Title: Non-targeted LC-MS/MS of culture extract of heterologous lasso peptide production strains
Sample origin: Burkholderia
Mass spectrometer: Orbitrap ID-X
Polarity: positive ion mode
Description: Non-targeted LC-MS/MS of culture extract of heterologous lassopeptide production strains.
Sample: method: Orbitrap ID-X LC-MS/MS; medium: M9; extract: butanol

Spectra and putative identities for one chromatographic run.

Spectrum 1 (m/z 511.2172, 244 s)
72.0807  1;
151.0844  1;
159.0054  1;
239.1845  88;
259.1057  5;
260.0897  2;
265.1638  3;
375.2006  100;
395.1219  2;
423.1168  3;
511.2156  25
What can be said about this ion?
Ion C24H32N4NaO7+, likely [M+Na]+ of C24H32N4O7; structure open. Confidence 0.97.
Chance of each structure for C24H32N4O7 [M+Na]+: Cepaciachelin, NCCCCNC(=O)C(CCCCNC(=O)c1cccc(O)c1O)NC(=O)c1cccc(O)c1O: 43% | not listed: 57%

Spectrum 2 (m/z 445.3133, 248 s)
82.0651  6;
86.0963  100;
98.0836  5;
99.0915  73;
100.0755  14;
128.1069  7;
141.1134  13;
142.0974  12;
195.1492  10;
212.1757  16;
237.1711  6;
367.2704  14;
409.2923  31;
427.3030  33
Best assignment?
Ion C20H41N6O5+, likely [M+H]+ of C20H40N6O5; structure open. Class: Carboxylic acids and derivatives. Confidence 0.98.

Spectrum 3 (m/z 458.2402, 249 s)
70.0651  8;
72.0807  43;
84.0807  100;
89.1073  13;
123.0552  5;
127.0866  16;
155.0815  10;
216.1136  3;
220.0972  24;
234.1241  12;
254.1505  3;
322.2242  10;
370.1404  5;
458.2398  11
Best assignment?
Ion C23H32N5O5+, likely [M+H]+ of C23H31N5O5; structure open. Confidence 0.95.
Chance of each structure for C23H31N5O5 [M+H]+: NCCCCNC(=O)C(CCCCNC(=O)c1cccc(O)c1O)NC(=O)c1cccnc1 (in silico): 17% | not listed: 83%

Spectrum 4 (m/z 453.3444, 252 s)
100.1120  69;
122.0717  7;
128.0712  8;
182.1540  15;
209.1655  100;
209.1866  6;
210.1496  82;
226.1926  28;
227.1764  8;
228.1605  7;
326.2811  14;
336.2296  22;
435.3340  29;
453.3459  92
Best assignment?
The ion is C24H45N4O4+. Confidence 1.00.

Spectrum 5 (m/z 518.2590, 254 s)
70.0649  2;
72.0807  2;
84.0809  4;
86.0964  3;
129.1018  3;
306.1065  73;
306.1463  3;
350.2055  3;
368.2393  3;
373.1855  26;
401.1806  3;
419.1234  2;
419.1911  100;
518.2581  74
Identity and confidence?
Ion C23H37N5NaO7+, likely [M+Na]+ of C23H37N5O7; structure open. Class: Polypeptides. Confidence 0.97.
Chance of each structure for C23H37N5O7 [M+Na]+: CCC(C)C(NC(=O)C1CCCN1C(=O)CNC(=O)C1CCC(=O)N1)C(=O)NC(C(=O)O)C(C)C (in silico): 15% | CC(C)CC(NC(=O)C1CCCN1C(=O)CNC(=O)C1CCC(=O)N1)C(=O)NC(C(=O)O)C(C)C (in silico): 7% | not listed: 78%

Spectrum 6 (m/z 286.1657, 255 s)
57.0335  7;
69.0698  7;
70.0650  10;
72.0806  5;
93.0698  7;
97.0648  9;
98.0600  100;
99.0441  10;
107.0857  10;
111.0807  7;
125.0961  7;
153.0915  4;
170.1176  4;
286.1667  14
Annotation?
The ion is C14H24NO5+. Confidence 0.98.

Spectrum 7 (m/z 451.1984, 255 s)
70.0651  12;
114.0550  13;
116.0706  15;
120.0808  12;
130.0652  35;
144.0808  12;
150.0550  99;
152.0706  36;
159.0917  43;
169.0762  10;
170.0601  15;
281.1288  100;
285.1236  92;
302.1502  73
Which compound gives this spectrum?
Ion C24H27N4O5+, likely [M+H]+ of C24H26N4O5; structure open. Confidence 0.97.

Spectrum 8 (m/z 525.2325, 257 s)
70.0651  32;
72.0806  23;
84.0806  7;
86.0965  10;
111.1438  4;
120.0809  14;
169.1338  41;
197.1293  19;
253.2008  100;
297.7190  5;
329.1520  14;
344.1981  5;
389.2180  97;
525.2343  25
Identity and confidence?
Ion C25H34N4NaO7+, likely [M+Na]+ of C25H34N4O7; structure open. Class: Benzene and substituted derivatives. Another ion of the same compound would help confirm this. Confidence 0.93.

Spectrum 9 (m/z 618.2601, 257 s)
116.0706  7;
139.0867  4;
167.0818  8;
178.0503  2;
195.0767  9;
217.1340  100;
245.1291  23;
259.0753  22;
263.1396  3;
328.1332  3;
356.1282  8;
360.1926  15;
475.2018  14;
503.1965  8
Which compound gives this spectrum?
Ion C29H40N5O8S+, likely [M+H]+ of C29H39N5O8S; structure open. Confidence 0.95.
Chance of each structure for C29H39N5O8S [M+H]+: CS(=O)CCC(NC(=O)C1CCC(=O)N1)C(=O)N1CCCC1C(=O)NC(Cc1ccccc1)C(=O)N1CCCC1C(=O)O (in silico): 12% | not listed: 88%

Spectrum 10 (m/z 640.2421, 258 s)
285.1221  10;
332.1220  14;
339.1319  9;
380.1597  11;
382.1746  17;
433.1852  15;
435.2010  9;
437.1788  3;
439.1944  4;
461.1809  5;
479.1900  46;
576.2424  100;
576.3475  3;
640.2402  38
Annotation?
Ion C29H39N5NaO8S+, likely [M+Na]+ of C29H39N5O8S; structure open. Confidence 0.94.

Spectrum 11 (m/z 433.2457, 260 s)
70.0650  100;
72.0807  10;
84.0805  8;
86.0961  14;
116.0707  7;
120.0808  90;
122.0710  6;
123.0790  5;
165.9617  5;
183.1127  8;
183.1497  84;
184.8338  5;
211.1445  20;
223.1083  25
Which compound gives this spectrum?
Ion C22H33N4O5+, likely [M+H]+ of C22H32N4O5; structure open. Confidence 1.00.

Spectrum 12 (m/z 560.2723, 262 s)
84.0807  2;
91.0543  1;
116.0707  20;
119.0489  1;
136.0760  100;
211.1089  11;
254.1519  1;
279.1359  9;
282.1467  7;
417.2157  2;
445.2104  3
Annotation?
Ion C27H38N5O8+, likely [M+H]+ of C27H37N5O8; structure open. Confidence 0.99.

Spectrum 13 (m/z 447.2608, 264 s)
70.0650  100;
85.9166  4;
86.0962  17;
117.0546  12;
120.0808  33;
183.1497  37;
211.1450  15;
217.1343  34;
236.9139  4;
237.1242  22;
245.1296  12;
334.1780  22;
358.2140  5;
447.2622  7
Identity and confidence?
Ion C23H35N4O5+, likely [M+H]+ of C23H34N4O5; structure open. Confidence 0.96.
Chance of each structure for C23H34N4O5 [M+H]+: CC(C)CC(NC(=O)C1CCCN1C(=O)C(N)Cc1ccccc1)C(=O)NC(C)C(=O)O (in silico): 15% | CCC(C)C(NC(=O)C1CCCN1C(=O)C(N)Cc1ccccc1)C(=O)NC(C)C(=O)O (in silico): 5% | not listed: 80%

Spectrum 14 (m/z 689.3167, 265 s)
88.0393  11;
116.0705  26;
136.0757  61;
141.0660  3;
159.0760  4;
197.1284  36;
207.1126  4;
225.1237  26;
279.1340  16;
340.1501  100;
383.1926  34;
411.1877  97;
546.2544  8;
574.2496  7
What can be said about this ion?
Ion C32H45N6O11+, likely [M+H]+ of C32H44N6O11; structure open. Class: Polypeptides. Confidence 0.98.

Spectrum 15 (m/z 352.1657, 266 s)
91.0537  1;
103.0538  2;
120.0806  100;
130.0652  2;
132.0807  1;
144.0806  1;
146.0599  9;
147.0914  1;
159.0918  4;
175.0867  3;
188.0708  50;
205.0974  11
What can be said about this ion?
C20H21N3O3, seen as [M+H]+. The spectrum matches H-phe-trp-oh, NC(Cc1ccccc1)C(=O)NC(Cc1c[nH]c2ccccc12)C(=O)O (MSI level 2).

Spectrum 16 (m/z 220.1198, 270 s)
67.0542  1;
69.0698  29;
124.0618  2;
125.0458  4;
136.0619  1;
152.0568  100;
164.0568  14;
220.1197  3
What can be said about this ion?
The ion is C10H14N5O+. Confidence 1.00.

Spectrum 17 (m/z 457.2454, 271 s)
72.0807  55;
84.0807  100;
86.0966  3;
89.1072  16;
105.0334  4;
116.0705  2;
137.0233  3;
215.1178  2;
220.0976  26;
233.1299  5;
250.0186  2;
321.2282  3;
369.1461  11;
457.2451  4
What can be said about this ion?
Ion C24H33N4O5+, likely [M+H]+ of C24H32N4O5; structure open. Confidence 0.94.

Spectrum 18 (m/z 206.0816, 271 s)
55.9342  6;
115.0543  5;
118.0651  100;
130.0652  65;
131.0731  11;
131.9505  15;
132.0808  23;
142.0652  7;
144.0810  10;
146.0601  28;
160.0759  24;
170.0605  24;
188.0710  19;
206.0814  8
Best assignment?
[M+H]+ of Indolelactic acid (C11H11NO3); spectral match. O=C(O)C(O)Cc1c[nH]c2ccccc12

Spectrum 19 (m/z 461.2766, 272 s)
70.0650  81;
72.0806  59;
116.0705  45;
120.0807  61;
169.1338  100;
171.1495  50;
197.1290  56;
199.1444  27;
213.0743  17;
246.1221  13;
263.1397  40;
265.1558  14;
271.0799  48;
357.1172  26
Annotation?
Ion C24H37N4O5+, likely [M+H]+ of C24H36N4O5; structure open. Confidence 0.99.

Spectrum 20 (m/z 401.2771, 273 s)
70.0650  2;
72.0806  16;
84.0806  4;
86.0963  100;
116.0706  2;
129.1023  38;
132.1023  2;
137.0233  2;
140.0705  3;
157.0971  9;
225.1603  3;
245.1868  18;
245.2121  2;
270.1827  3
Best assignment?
Ion C19H37N4O5+, likely [M+H]+ of C19H36N4O5; structure open. Confidence 0.96.
Chance of each structure for C19H36N4O5 [M+H]+: CC(C)CC(NC(=O)C(CC(C)C)NC(=O)C(NC(=O)CN)C(C)C)C(=O)O (in silico): 9% | CCC(C)C(NC(=O)C(NC(=O)CN)C(C)C)C(=O)NC(CC(C)C)C(=O)O (in silico): 3% | not listed: 88%

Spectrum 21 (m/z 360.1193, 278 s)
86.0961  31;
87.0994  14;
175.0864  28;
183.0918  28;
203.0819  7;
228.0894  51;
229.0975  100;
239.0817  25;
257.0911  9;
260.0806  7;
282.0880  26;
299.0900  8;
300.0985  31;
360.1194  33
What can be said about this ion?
The ion is C17H18N3O6+. Another ion of the same compound would help confirm this. Confidence 0.94.

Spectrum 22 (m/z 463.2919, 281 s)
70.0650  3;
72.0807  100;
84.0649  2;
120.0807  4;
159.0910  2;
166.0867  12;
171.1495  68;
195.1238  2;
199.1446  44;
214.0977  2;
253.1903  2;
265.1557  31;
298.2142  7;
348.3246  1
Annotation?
Ion C24H39N4O5+, likely [M+H]+ of C24H38N4O5; structure open. Confidence 0.91.
Chance of each structure for C24H38N4O5 [M+H]+: CC(C)C(N)C(=O)NC(C(=O)NC(C(=O)NC(Cc1ccccc1)C(=O)O)C(C)C)C(C)C (in silico): 13% | not listed: 87%

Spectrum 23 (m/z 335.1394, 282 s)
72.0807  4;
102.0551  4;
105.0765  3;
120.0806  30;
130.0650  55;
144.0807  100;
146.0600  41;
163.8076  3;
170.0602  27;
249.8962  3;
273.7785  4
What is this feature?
The ion is C20H19N2O3+. Confidence 0.99.
Chance of each structure for C20H20N2O4 [M+H-H2O]+: O=C(O)C(Cc1ccccc1)NC(Cc1c[nH]c2ccccc12)C(=O)O: 9% | O=C(NC(Cc1ccccc1)C(=O)O)C(O)Cc1c[nH]c2ccccc12 (in silico): 6% | not listed: 85%

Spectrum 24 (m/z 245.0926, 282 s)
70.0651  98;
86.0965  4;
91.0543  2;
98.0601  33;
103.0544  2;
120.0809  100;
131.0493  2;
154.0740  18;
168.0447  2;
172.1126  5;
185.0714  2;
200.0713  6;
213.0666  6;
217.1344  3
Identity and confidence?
Tentative composition C13H13N2O3+. Confidence 0.73.

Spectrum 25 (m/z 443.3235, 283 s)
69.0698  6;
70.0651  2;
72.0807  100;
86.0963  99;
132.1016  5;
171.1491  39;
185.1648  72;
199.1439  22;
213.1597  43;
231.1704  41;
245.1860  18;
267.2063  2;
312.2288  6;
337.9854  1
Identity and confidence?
Ion C22H43N4O5+, likely [M+H]+ of C22H42N4O5; structure open. Confidence 0.98.
Chance of each structure for C22H42N4O5 [M+H]+: CC(C)CC(NC(=O)C(NC(=O)C(CC(C)C)NC(=O)C(N)C(C)C)C(C)C)C(=O)O: 11% | not listed: 89%

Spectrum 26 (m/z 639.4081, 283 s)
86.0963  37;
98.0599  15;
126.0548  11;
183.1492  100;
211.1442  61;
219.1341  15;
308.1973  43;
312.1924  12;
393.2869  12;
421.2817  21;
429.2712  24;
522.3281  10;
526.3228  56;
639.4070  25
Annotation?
Ion C31H55N6O8+, likely [M+H]+ of C31H54N6O8; structure open. Confidence 1.00.

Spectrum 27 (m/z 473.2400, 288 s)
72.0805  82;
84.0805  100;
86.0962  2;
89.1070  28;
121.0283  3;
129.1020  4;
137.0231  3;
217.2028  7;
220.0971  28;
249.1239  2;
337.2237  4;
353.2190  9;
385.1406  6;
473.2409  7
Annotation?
Ion C24H33N4O6+, likely [M+H]+ of C24H32N4O6; structure open. Class: Benzene and substituted derivatives. Confidence 1.00.
Chance of each structure for C24H32N4O6 [M+H]+: NCCCCNC(=O)C(CCCCNC(=O)c1ccccc1O)NC(=O)c1cccc(O)c1O (in silico): 16% | NCCCCNC(=O)C(CCCCNC(=O)c1cccc(O)c1O)NC(=O)c1ccccc1O (in silico): 5% | not listed: 79%

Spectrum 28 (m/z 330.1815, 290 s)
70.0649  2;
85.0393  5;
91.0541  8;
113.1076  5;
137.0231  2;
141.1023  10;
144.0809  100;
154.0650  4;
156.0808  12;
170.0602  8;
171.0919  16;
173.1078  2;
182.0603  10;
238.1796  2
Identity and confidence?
Ion C18H24N3O3+, likely [M+H]+ of C18H23N3O3; structure open. Confidence 0.98.
Chance of each structure for C18H23N3O3 [M+H]+: CC(C)CC(NC(=O)C1Cc2c([nH]c3ccccc23)CN1)C(=O)O (in silico): 10% | CCC(C)C(NC(=O)C1Cc2c([nH]c3ccccc23)CN1)C(=O)O (in silico): 3% | not listed: 87%

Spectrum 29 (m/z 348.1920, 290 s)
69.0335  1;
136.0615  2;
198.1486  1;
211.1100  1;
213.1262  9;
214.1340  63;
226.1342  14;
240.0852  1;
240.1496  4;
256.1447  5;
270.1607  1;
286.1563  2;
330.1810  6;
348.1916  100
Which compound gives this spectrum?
Tentative composition C18H26N3O4+. Another ion of the same compound would help confirm this. Confidence 0.76.

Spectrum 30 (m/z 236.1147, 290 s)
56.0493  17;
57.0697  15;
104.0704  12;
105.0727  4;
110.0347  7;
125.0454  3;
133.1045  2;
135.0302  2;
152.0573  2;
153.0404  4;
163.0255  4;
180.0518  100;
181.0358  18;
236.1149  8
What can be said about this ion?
The ion is C10H14N5O2+. Confidence 0.99.

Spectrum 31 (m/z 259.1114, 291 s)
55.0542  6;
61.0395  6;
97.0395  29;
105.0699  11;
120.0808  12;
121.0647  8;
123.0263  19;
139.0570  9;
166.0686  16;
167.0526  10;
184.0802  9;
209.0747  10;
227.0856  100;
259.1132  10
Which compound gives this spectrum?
Level 3: C11H18N2O3S | [M+H]+ | COC(=O)CCCCC1SCC2NC(=O)NC21 or isomer

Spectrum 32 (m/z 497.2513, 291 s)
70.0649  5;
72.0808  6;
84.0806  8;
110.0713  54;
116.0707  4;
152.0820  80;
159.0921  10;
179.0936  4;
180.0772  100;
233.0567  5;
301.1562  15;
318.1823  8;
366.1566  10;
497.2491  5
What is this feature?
Ion C25H33N6O5+, likely [M+H]+ of C25H32N6O5; structure open. Confidence 1.00.

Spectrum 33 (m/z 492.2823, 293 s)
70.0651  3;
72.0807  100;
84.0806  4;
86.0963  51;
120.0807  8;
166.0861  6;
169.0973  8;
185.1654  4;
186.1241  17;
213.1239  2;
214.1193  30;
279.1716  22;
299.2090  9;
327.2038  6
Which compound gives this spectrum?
Ion C24H38N5O6+, likely [M+H]+ of C24H37N5O6; structure open. Confidence 0.98.
